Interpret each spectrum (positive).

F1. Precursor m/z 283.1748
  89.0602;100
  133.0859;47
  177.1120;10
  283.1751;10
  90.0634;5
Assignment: [M+H]+ of Hexaethylene glycol (C12H26O7); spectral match. C(COCCOCCOCCOCCO)OCCO. Class: Organooxygen compounds. Observed at 96 s.
Peak formulas, by exact mass: 283.1751 = precursor; 89.0602 = C4H9O2+

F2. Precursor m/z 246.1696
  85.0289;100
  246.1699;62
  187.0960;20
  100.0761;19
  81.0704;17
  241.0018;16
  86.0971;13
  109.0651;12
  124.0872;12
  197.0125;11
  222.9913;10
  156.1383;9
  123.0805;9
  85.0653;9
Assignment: Ion formula C12H24NO4+; adduct and structure open. Observed at 99 s.
Peak formulas, by exact mass: 246.1699 = precursor; 187.0960 = C9H15O4+ (C3H9N lost); 156.1383 = C9H18NO+ (C3H6O3 lost); 123.0805 = C8H11O+; 109.0651 = C7H9O+; 100.0761 = C5H10NO+; 86.0971 = C5H12N+; 85.0653 = C5H9O+; 85.0289 = C4H5O2+; 81.0704 = C6H9+

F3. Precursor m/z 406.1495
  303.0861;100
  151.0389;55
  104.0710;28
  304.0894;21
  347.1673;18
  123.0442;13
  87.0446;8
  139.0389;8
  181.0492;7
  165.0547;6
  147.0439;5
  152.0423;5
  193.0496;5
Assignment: Likely formula C20H23NO8 ([M+H]+, ion C20H24NO8+). Likely class: Flavonoids. Observed at 101 s.
Ranked candidates for C20H23NO8 [M+H]+: O=C(O)CCCNCc1c(O)cc(O)c2c1OC(c1ccc(O)c(O)c1)C(O)C2 (in silico), p=0.20; something else, p=0.80
Peak formulas, by exact mass: 303.0861 = C16H15O6+; 193.0496 = C10H9O4+; 181.0492 = C9H9O4+; 165.0547 = C9H9O3+; 151.0389 = C8H7O3+; 147.0439 = C9H7O2+; 139.0389 = C7H7O3+; 123.0442 = C7H7O2+; 104.0710 = C4H10NO2+; 87.0446 = C4H7O2+

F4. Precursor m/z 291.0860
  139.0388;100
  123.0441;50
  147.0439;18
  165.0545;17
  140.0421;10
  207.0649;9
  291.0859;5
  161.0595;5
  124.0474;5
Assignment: Neutral formula C15H14O6 ([M+H]+); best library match epicatechin, SMILES Oc1cc(O)c2c(c1)OC(c1ccc(O)c(O)c1)C(O)C2. The spectrum does not separate it from 3`,4,4`,5,7-Pentahydroxyflavan (Oc1cc(O)c2c(c1)OC(c1ccc(O)c(O)c1)CC2O). Class: Phenylpropanoids and polyketides / Flavonoids. Observed at 101 s.
Peak formulas, by exact mass: 291.0859 = precursor; 207.0649 = C11H11O4+ (C4H4O2 lost); 165.0545 = C9H9O3+; 161.0595 = C10H9O2+; 147.0439 = C9H7O2+; 139.0388 = C7H7O3+; 123.0441 = C7H7O2+

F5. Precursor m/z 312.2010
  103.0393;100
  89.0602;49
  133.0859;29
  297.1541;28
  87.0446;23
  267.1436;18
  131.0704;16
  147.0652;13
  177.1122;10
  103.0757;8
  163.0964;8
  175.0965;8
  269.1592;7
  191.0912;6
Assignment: Likely formula C13H26O7 ([M+NH4]+, ion C13H30NO7+). Observed at 104 s.
Peak formulas, by exact mass: 269.1592 = C11H25O7+ (C2H5N lost); 267.1436 = C11H23O7+ (C2H7N lost); 163.0964 = C7H15O4+; 147.0652 = C6H11O4+; 131.0704 = C6H11O3+; 103.0757 = C5H11O2+; 103.0393 = C4H7O3+; 89.0602 = C4H9O2+; 87.0446 = C4H7O2+

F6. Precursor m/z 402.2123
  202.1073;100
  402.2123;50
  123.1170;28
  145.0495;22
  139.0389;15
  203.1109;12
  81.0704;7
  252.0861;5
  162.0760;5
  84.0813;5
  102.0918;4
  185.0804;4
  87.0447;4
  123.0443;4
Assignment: Likely formula C19H31NO8 ([M+H]+, ion C19H32NO8+). Observed at 105 s.
Ranked candidates for C19H31NO8 [M+H]+: CC1(C)CC(OC(=O)CCC(=O)O)CC(C)(C)N1CCOC(=O)CCC(=O)O (in silico), p=0.21; something else, p=0.79
Peak formulas, by exact mass: 402.2123 = precursor; 202.1073 = C9H16NO4+; 185.0804 = C9H13O4+; 162.0760 = C6H12NO4+; 145.0495 = C6H9O4+; 139.0389 = C7H7O3+; 123.1170 = C9H15+; 123.0443 = C7H7O2+; 102.0918 = C5H12NO+; 87.0447 = C4H7O2+; 84.0813 = C5H10N+; 81.0704 = C6H9+

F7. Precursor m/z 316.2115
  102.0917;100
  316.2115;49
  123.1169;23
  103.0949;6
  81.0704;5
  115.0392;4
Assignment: Likely formula C16H29NO5 ([M+H]+, ion C16H30NO5+). Likely class: Fatty Acyls. Observed at 106 s.
Ranked candidates for C16H29NO5 [M+H]+: COC(=O)CCC(=O)OCCN1C(C)(C)CC(O)CC1(C)C, p=0.11; CC1(C)CC(OC(=O)CCCC(=O)O)CC(C)(C)N1CCO (in silico), p=0.03; COC(=O)CCC(=O)OC1CC(C)(C)N(CCO)C(C)(C)C1 (in silico), p=0.03; something else, p=0.83
Peak formulas, by exact mass: 316.2115 = precursor; 123.1169 = C9H15+; 115.0392 = C5H7O3+; 102.0917 = C5H12NO+; 81.0704 = C6H9+

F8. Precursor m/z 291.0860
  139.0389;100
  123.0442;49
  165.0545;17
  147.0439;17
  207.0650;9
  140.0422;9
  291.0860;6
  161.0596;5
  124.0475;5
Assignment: Neutral formula C15H14O6 ([M+H]+); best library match epicatechin, SMILES Oc1cc(O)c2c(c1)OC(c1ccc(O)c(O)c1)C(O)C2. Ambiguous: 3`,4,4`,5,7-Pentahydroxyflavan (Oc1cc(O)c2c(c1)OC(c1ccc(O)c(O)c1)CC2O) fits too. Class: Flavonoids. Observed at 107 s.
Peak formulas, by exact mass: 291.0860 = precursor; 207.0650 = C11H11O4+ (C4H4O2 lost); 165.0545 = C9H9O3+; 161.0596 = C10H9O2+; 147.0439 = C9H7O2+; 139.0389 = C7H7O3+; 123.0442 = C7H7O2+

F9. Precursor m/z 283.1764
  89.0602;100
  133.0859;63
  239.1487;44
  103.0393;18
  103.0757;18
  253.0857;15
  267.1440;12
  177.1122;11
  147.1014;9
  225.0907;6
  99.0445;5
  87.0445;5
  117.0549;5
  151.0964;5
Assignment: Formula C12H26O7, ion [M+H]+. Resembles Hexaethylene glycol (OCCOCCOCCOCCOCCOCCO) but not peak for peak; possibly an isomer. Belongs to Organic oxygen compounds > Organooxygen compounds. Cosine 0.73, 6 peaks. Observed at 108 s.
Peak formulas, by exact mass: 239.1487 = C10H23O6+ (C2H4O lost); 151.0964 = C6H15O4+; 89.0602 = C4H9O2+; 87.0445 = C4H7O2+

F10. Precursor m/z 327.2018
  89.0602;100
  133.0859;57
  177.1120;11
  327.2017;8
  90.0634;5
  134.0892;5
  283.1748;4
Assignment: Ion formula C14H31O8+; adduct and structure open. Likely class: Organooxygen compounds. Observed at 109 s.
Peak formulas, by exact mass: 327.2017 = precursor; 283.1748 = C12H27O7+ (C2H4O lost); 89.0602 = C4H9O2+

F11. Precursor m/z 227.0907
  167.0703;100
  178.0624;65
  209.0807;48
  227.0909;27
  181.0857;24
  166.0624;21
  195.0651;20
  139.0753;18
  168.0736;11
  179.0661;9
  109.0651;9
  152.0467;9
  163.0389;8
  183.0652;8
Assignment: Ion formula C11H15O5+; adduct and structure open. Observed at 110 s.
Peak formulas, by exact mass: 227.0909 = precursor; 209.0807 = C11H13O4+ (H2O lost); 195.0651 = C10H11O4+ (CH4O lost); 183.0652 = C9H11O4+ (C2H4O lost); 181.0857 = C10H13O3+ (CH2O2 lost); 178.0624 = C10H10O3+•; 167.0703 = C9H11O3+ (C2H4O2 lost); 166.0624 = C9H10O3+•; 163.0389 = C9H7O3+ (C2H8O2 lost); 139.0753 = C8H11O2+ (C3H4O3 lost); 109.0651 = C7H9O+

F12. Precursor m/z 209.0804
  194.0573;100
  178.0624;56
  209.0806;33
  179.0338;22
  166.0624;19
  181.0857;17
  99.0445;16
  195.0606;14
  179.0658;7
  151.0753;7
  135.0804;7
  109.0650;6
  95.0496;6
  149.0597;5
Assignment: Ion formula probably C11H13O4+. Observed at 111 s.
Peak formulas, by exact mass: 209.0806 = precursor; 194.0573 = C10H10O4+•; 181.0857 = C10H13O3+ (CO lost); 179.0338 = C9H7O4+ (C2H6 lost); 178.0624 = C10H10O3+•; 166.0624 = C9H10O3+•; 151.0753 = C9H11O2+ (C2H2O2 lost); 149.0597 = C9H9O2+ (C2H4O2 lost); 135.0804 = C9H11O+ (C2H2O3 lost); 109.0650 = C7H9O+; 99.0445 = C5H7O2+; 95.0496 = C6H7O+

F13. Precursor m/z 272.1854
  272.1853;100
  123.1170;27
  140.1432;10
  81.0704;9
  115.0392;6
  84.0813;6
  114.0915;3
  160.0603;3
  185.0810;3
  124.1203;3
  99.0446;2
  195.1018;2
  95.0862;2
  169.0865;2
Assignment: Likely formula C14H25NO4 ([M+H]+, ion C14H26NO4+). Observed at 113 s.
Ranked candidates for C14H25NO4 [M+H]+: CC1(C)CC(OC(=O)CCCC(=O)O)CC(C)(C)N1, p=0.39; COC(=O)CCC(=O)OC1CC(C)(C)NC(C)(C)C1, p=0.24; CC(CC(=O)OC1CC(C)(C)NC(C)(C)C1)C(=O)O, p=0.05; something else, p=0.32
Peak formulas, by exact mass: 272.1853 = precursor; 195.1018 = C11H15O3+ (C3H11NO lost); 185.0810 = C9H13O4+ (C5H13N lost); 169.0865 = C9H13O3+; 160.0603 = C6H10NO4+; 140.1432 = C9H18N+; 123.1170 = C9H15+; 115.0392 = C5H7O3+; 114.0915 = C6H12NO+; 99.0446 = C5H7O2+; 95.0862 = C7H11+; 84.0813 = C5H10N+; 81.0704 = C6H9+

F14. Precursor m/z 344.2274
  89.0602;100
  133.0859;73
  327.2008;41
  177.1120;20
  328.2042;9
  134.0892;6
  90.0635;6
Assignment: C14H30O8, seen as [M+NH4]+; assigned to heptaethylene glycol, OCCOCCOCCOCCOCCOCCOCCO. Likely class: Organooxygen compounds. Observed at 115 s.
Ranked candidates for C14H30O8 [M+NH4]+: heptaethylene glycol, OCCOCCOCCOCCOCCOCCOCCO, p=0.96; something else, p=0.04
Peak formulas, by exact mass: 327.2008 = C14H31O8+ (NH3 lost); 89.0602 = C4H9O2+

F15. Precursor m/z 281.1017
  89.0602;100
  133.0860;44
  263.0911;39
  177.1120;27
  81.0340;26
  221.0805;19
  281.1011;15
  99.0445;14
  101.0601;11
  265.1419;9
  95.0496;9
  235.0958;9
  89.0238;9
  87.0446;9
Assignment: Ion formula C14H17O6+; adduct and structure open. Observed at 116 s.
Peak formulas, by exact mass: 281.1011 = precursor; 263.0911 = C14H15O5+ (H2O lost); 235.0958 = C13H15O4+ (CH2O2 lost); 221.0805 = C12H13O4+ (C2H4O2 lost); 101.0601 = C5H9O2+; 99.0445 = C5H7O2+; 95.0496 = C6H7O+; 89.0602 = C4H9O2+; 89.0238 = C3H5O3+; 87.0446 = C4H7O2+; 81.0340 = C5H5O+

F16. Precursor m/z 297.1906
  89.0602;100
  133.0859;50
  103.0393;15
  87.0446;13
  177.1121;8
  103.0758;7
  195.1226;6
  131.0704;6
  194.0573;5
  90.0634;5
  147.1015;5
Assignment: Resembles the [M+H]+ spectrum of Tetraethyleneglycol monobutyl ether (CCCCOCCOCCOCCOCCO, m/z 251.1853); the precursor differs by +CH2O2. That gives C13H28O7 ([M+H]+). The formula is firmer than the structure. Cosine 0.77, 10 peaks. Observed at 116 s.
Peak formulas, by exact mass: 195.1226 = C8H19O5+; 147.1015 = C7H15O3+; 103.0758 = C5H11O2+; 89.0602 = C4H9O2+; 87.0446 = C4H7O2+

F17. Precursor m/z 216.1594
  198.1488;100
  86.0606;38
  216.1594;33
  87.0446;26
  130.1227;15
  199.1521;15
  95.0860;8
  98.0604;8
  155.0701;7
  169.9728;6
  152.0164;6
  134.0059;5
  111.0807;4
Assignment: Ion formula C11H22NO3+; adduct and structure open. Observed at 119 s.
Peak formulas, by exact mass: 216.1594 = precursor; 198.1488 = C11H20NO2+ (H2O lost); 130.1227 = C7H16NO+ (C4H6O2 lost); 111.0807 = C7H11O+; 98.0604 = C5H8NO+; 95.0860 = C7H11+; 87.0446 = C4H7O2+; 86.0606 = C4H8NO+

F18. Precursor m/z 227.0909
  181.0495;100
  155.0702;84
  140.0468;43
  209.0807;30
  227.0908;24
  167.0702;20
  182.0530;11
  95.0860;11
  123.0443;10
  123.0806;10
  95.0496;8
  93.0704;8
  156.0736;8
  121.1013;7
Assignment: Likely formula C11H14O5 ([M+H]+, ion C11H15O5+). Likely class: Organooxygen compounds. Observed at 121 s.
Ranked candidates for C11H14O5 [M+H]+: COc1cc(C(=O)CCO)cc(OC)c1O, p=0.40; something else, p=0.60
Peak formulas, by exact mass: 227.0908 = precursor; 209.0807 = C11H13O4+ (H2O lost); 181.0495 = C9H9O4+ (C2H6O lost); 167.0702 = C9H11O3+ (C2H4O2 lost); 155.0702 = C8H11O3+ (C3H4O2 lost); 140.0468 = C7H8O3+•; 123.0806 = C8H11O+; 123.0443 = C7H7O2+; 121.1013 = C9H13+; 95.0860 = C7H11+; 95.0496 = C6H7O+; 93.0704 = C7H9+

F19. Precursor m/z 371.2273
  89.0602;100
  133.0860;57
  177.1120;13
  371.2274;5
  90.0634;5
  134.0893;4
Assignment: Ion formula C16H35O9+; adduct and structure open. Likely class: Organooxygen compounds. Observed at 122 s.
Peak formulas, by exact mass: 371.2274 = precursor; 89.0602 = C4H9O2+

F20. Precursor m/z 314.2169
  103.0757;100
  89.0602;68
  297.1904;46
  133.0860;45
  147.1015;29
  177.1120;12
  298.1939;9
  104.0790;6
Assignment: Likely formula C13H28O7 ([M+NH4]+, ion C13H32NO7+). Observed at 122 s.
Ranked candidates for C13H28O7 [M+NH4]+: hexaethylene glycol monomethyl ether, COCCOCCOCCOCCOCCOCCO, p=0.50; something else, p=0.50
Peak formulas, by exact mass: 297.1904 = C13H29O7+ (NH3 lost); 147.1015 = C7H15O3+; 103.0757 = C5H11O2+; 89.0602 = C4H9O2+

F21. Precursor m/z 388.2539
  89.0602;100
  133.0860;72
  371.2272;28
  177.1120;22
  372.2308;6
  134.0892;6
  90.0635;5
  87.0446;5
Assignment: C16H34O9, seen as [M+NH4]+; assigned to Octaethylene glycol, OCCOCCOCCOCCOCCOCCOCCOCCO. Likely class: Organooxygen compounds. Observed at 125 s.
Ranked candidates for C16H34O9 [M+NH4]+: Octaethylene glycol, OCCOCCOCCOCCOCCOCCOCCOCCO, p=0.90; something else, p=0.10
Peak formulas, by exact mass: 371.2272 = C16H35O9+ (NH3 lost); 89.0602 = C4H9O2+; 87.0446 = C4H7O2+

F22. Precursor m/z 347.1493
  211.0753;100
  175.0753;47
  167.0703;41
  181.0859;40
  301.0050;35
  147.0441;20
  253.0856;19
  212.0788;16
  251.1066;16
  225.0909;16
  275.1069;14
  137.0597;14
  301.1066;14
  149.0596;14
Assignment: Likely formula C19H22O6 ([M+H]+, ion C19H23O6+). Observed at 129 s.
Peak formulas, by exact mass: 301.1066 = C17H17O5+ (C2H6O lost); 275.1069 = C19H15O2+ (H8O4 lost); 253.0856 = C16H13O3+ (C3H10O3 lost); 251.1066 = C17H15O2+ (C2H8O4 lost); 225.0909 = C15H13O2+; 211.0753 = C14H11O2+; 181.0859 = C10H13O3+; 175.0753 = C11H11O2+; 167.0703 = C9H11O3+; 149.0596 = C9H9O2+; 147.0441 = C9H7O2+; 137.0597 = C8H9O2+

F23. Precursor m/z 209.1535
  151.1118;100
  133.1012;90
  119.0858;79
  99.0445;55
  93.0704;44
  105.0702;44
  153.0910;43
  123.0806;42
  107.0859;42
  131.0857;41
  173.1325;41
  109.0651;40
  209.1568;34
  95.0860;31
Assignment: Likely formula C13H20O2 ([M+H]+, ion C13H21O2+). Observed at 129 s.
Ranked candidates for C13H20O2 [M+H]+: CC(=O)C=CC12OC1(C)CCCC2(C)C, p=0.09; CC(=O)C=CC1C(C)=CC(O)CC1(C)C, p=0.03; something else, p=0.88
Peak formulas, by exact mass: 173.1325 = C13H17+ (2 H2O lost); 153.0910 = C9H13O2+ (C4H8 lost); 151.1118 = C10H15O+ (C3H6O lost); 131.0857 = C10H11+ (C3H10O2 lost); 123.0806 = C8H11O+ (C5H10O lost); 119.0858 = C9H11+ (C4H10O2 lost); 109.0651 = C7H9O+; 107.0859 = C8H11+; 105.0702 = C8H9+; 99.0445 = C5H7O2+; 95.0860 = C7H11+; 93.0704 = C7H9+

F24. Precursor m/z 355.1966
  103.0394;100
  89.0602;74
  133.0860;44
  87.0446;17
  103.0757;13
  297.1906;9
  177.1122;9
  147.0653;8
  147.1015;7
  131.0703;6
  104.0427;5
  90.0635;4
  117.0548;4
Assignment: Likely formula C15H30O9 ([M+H]+, ion C15H31O9+). Observed at 130 s.
Peak formulas, by exact mass: 297.1906 = C13H29O7+ (C2H2O2 lost); 147.1015 = C7H15O3+; 147.0653 = C6H11O4+; 131.0703 = C6H11O3+; 117.0548 = C5H9O3+; 103.0757 = C5H11O2+; 103.0394 = C4H7O3+; 89.0602 = C4H9O2+; 87.0446 = C4H7O2+

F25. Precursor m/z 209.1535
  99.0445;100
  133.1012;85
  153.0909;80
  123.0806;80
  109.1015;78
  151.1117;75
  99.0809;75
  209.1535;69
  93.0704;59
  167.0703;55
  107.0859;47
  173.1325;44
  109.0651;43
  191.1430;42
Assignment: Level 4: C13H21O2+. Observed at 135 s.
Peak formulas, by exact mass: 209.1535 = precursor; 191.1430 = C13H19O+ (H2O lost); 173.1325 = C13H17+ (2 H2O lost); 153.0909 = C9H13O2+ (C4H8 lost); 151.1117 = C10H15O+ (C3H6O lost); 123.0806 = C8H11O+ (C5H10O lost); 109.1015 = C8H13+; 109.0651 = C7H9O+; 107.0859 = C8H11+; 99.0809 = C6H11O+; 99.0445 = C5H7O2+; 93.0704 = C7H9+

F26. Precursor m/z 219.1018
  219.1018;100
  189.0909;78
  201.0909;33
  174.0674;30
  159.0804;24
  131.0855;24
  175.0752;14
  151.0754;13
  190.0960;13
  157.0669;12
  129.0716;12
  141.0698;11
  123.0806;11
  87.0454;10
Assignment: Ion formula C13H15O3+; adduct and structure open. Observed at 137 s.
Peak formulas, by exact mass: 219.1018 = precursor; 201.0909 = C13H13O2+ (H2O lost); 189.0909 = C12H13O2+ (CH2O lost); 175.0752 = C11H11O2+ (C2H4O lost); 174.0674 = C11H10O2+•; 159.0804 = C11H11O+ (C2H4O2 lost); 151.0754 = C9H11O2+ (C4H4O lost); 141.0698 = C11H9+ (C2H6O3 lost); 131.0855 = C10H11+ (C3H4O3 lost); 123.0806 = C8H11O+ (C5H4O2 lost)

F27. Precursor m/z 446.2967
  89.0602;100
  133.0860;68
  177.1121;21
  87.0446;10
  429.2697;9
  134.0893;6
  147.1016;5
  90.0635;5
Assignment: Likely formula C19H40O10 ([M+NH4]+, ion C19H44NO10+). Likely class: Organooxygen compounds. Observed at 141 s.
Ranked candidates for C19H40O10 [M+NH4]+: CC(O)COCCOCCOCCOCCOCCOCCOCCOCCO, p=0.27; CC(CO)OCCOCCOCCOCCOCCOCCOCCOCCO (in silico), p=0.09; nonaethylene glycol monomethyl ether, COCCOCCOCCOCCOCCOCCOCCOCCOCCO, p=0.07; OCCCOCCOCCOCCOCCOCCOCCOCCOCCO (in silico), p=0.04; something else, p=0.53
Peak formulas, by exact mass: 429.2697 = C19H41O10+ (NH3 lost); 147.1016 = C7H15O3+; 89.0602 = C4H9O2+; 87.0446 = C4H7O2+

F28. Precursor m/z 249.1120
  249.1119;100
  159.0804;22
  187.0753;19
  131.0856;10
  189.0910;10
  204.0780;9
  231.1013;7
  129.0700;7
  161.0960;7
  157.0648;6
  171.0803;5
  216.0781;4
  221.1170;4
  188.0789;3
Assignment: Ion formula C14H17O4+; adduct and structure open. Possibly formed in the source. Observed at 143 s.
Peak formulas, by exact mass: 249.1119 = precursor; 231.1013 = C14H15O3+ (H2O lost); 221.1170 = C13H17O3+ (CO lost); 216.0781 = C13H12O3+•; 204.0780 = C12H12O3+•; 189.0910 = C12H13O2+ (C2H4O2 lost); 187.0753 = C12H11O2+ (C2H6O2 lost); 171.0803 = C12H11O+ (C2H6O3 lost); 161.0960 = C11H13O+ (C3H4O3 lost); 159.0804 = C11H11O+ (C3H6O3 lost); 157.0648 = C11H9O+ (C3H8O3 lost); 131.0856 = C10H11+; 129.0700 = C10H9+

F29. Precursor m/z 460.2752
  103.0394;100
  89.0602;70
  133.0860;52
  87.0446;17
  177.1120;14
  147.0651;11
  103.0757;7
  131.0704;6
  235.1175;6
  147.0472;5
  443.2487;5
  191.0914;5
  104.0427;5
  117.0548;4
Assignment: Likely formula C19H38O11 ([M+NH4]+, ion C19H42NO11+). Likely class: Carboxylic acids and derivatives. Observed at 144 s.
Ranked candidates for C19H38O11 [M+NH4]+: O=C(O)CCOCCOCCOCCOCCOCCOCCOCCOCCO, p=0.11; COC(=O)COCCOCCOCCOCCOCCOCCOCCOCCO, p=0.09; something else, p=0.80
Peak formulas, by exact mass: 443.2487 = C19H39O11+ (NH3 lost); 235.1175 = C10H19O6+; 191.0914 = C8H15O5+; 147.0651 = C6H11O4+; 131.0704 = C6H11O3+; 117.0548 = C5H9O3+; 103.0757 = C5H11O2+; 103.0394 = C4H7O3+; 89.0602 = C4H9O2+; 87.0446 = C4H7O2+

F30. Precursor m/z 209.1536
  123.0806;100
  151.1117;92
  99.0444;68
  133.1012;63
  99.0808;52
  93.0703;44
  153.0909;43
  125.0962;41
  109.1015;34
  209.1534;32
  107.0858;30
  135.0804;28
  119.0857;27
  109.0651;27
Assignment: Ion formula C13H21O2+; adduct and structure open. Observed at 145 s.
Peak formulas, by exact mass: 209.1534 = precursor; 153.0909 = C9H13O2+ (C4H8 lost); 151.1117 = C10H15O+ (C3H6O lost); 135.0804 = C9H11O+ (C4H10O lost); 125.0962 = C8H13O+ (C5H8O lost); 123.0806 = C8H11O+ (C5H10O lost); 119.0857 = C9H11+ (C4H10O2 lost); 109.1015 = C8H13+; 109.0651 = C7H9O+; 107.0858 = C8H11+; 99.0808 = C6H11O+; 99.0444 = C5H7O2+; 93.0703 = C7H9+

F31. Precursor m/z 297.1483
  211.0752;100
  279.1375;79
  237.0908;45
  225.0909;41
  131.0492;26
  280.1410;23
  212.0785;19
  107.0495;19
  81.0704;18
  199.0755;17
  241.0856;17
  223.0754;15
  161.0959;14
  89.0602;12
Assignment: Ion formula C19H21O3+; adduct and structure open. Observed at 145 s.
Peak formulas, by exact mass: 279.1375 = C19H19O2+ (H2O lost); 241.0856 = C15H13O3+ (C4H8 lost); 237.0908 = C16H13O2+ (C3H8O lost); 225.0909 = C15H13O2+ (C4H8O lost); 223.0754 = C15H11O2+ (C4H10O lost); 211.0752 = C14H11O2+ (C5H10O lost); 199.0755 = C13H11O2+ (C6H10O lost); 161.0959 = C11H13O+; 131.0492 = C9H7O+; 107.0495 = C7H7O+; 81.0704 = C6H9+

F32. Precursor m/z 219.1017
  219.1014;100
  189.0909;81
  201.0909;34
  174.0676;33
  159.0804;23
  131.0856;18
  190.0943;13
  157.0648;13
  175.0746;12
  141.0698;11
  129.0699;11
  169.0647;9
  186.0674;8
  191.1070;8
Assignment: Ion formula C13H15O3+; adduct and structure open. Observed at 149 s.
Peak formulas, by exact mass: 219.1014 = precursor; 201.0909 = C13H13O2+ (H2O lost); 191.1070 = C12H15O2+ (CO lost); 189.0909 = C12H13O2+ (CH2O lost); 186.0674 = C12H10O2+•; 174.0676 = C11H10O2+•; 169.0647 = C12H9O+ (CH6O2 lost); 159.0804 = C11H11O+ (C2H4O2 lost); 157.0648 = C11H9O+ (C2H6O2 lost); 141.0698 = C11H9+ (C2H6O3 lost); 131.0856 = C10H11+ (C3H4O3 lost); 129.0699 = C10H9+ (C3H6O3 lost)

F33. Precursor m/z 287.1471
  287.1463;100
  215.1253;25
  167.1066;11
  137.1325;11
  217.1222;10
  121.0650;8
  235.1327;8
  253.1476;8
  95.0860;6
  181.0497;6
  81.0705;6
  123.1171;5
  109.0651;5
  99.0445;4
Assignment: Likely formula C12H24O6 ([M+Na]+, ion C12H24NaO6+). Observed at 155 s.
Ranked candidates for C12H24O6 [M+Na]+: 3-[2-[2-(2-propoxyethoxy)ethoxy]ethoxy]propanoic acid, CCCOCCOCCOCCOCCC(=O)O, p=0.14; something else, p=0.86
Peak formulas, by exact mass: 287.1463 = precursor; 215.1253 = C9H20NaO4+ (C3H4O2 lost); 167.1066 = C10H15O2+; 137.1325 = C10H17+; 123.1171 = C9H15+; 121.0650 = C8H9O+; 109.0651 = C7H9O+; 99.0445 = C5H7O2+; 95.0860 = C7H11+; 81.0705 = C6H9+

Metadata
Organism: Homo sapiens
Acquired on: Q Exactive
Preparation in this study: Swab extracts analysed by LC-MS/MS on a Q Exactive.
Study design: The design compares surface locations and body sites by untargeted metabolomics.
Material: skin swab
Area: right
Study: MS Human habitat Group 3
Repository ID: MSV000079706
